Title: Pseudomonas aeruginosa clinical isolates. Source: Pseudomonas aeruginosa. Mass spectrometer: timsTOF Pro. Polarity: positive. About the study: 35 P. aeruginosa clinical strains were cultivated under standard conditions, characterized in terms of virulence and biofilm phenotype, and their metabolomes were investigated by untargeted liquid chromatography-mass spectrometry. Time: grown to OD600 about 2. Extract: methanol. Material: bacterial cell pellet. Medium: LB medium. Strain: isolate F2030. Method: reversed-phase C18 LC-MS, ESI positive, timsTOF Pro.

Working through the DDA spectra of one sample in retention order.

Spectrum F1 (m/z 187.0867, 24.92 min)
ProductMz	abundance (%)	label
56.0135	3	C2H2NO+
65.0382	6	C5H5+
69.0321	4
69.0518	2
77.0384	10	C6H5+
115.0531	2
116.0496	5	C8H6N+ loss of C3H5NO
119.0375	3	C7H5NO+•
120.0449	3	C7H6NO+ loss of C4H5N
128.0597	2
130.0646	3	C9H8N+ loss of C2H3NO
131.0614	2	C8H7N2+ loss of C3H4O
132.0810	4	C9H10N+ loss of C2HNO
144.0058	2
145.0390	3	C8H5N2O+ loss of C3H6
145.0883	2	C10H11N+•
169.0792	3
187.0867	100
Best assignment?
Likely formula C11H10N2O ([M+H]+, ion C11H11N2O+). (p = 0.95).
Structure candidates for C11H10N2O [M+H]+, most likely first: Deoxyvasicinone, O=c1c2ccccc2nc2n1CCC2 0.25 | 9-oxo-7,8-dihydro-6H-pyrido[1,2-a]azepine-10-carbonitrile, N#CC1=C2C=CC=CN2CCCC1=O 0.03 | something else 0.72

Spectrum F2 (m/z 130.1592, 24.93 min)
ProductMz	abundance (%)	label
46.0651	17	C2H8N+ loss of C6H12
59.0592	44
60.0630	14
61.0467	7
83.0591	13
87.0532	6
88.1121	100	C5H14N+ loss of C3H6
89.1184	9
130.1586	75	precursor
Annotation?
The ion is C8H20N+. Class: Organonitrogen compounds. (p = 0.99)

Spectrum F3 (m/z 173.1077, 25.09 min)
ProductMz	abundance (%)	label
50.0143	3	C4H2+•
65.0380	3	C5H5+
77.0380	17	C6H5+ loss of C5H8N2
95.0501	3
104.0497	4	C7H6N+ loss of C4H7N
105.0443	10	C6H5N2+ loss of C5H8
106.0652	5	C7H8N+ loss of C4H5N
109.1006	4
115.0615	4
117.0559	3
118.0646	4	C8H8N+ loss of C3H5N
131.0601	4	C8H7N2+ loss of C3H6
144.0712	7
144.0793	9
145.0673	4
156.0703	3
156.0827	4
173.1084	100	precursor
Best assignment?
The ion is C11H13N2+. (p = 0.96)

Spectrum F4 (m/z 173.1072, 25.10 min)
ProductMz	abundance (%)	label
63.0218	3
67.0544	3	C5H7+
68.0485	3	C4H6N+
77.0381	7	C6H5+ loss of C5H8N2
79.0556	4
81.0691	5	C6H9+ loss of C5H4N2
103.0537	3	C8H7+ loss of C3H6N2
104.0509	4
105.0454	5	C6H5N2+ loss of C5H8
106.0650	5	C7H8N+ loss of C4H5N
109.0992	3
118.0658	3	C8H8N+ loss of C3H5N
130.0648	10	C9H8N+ loss of C2H5N
131.0687	6
143.0630	3
144.0707	2
171.0929	6
173.1077	100	precursor
Which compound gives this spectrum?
The ion is C11H13N2+. (p = 0.97)

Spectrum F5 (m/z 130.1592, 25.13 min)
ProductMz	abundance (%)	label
46.0642	25	C2H8N+ loss of C6H12
58.0641	12
59.0601	60
60.0462	12
62.9281	11
74.0971	13	C4H12N+ loss of C4H8
83.0623	7
84.0614	14
84.0786	4
88.1120	92	C5H14N+ loss of C3H6
89.1240	14
101.0709	5
130.1591	100	precursor
Annotation?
The ion is C8H20N+. Class: Organonitrogen compounds. (p = 0.99)
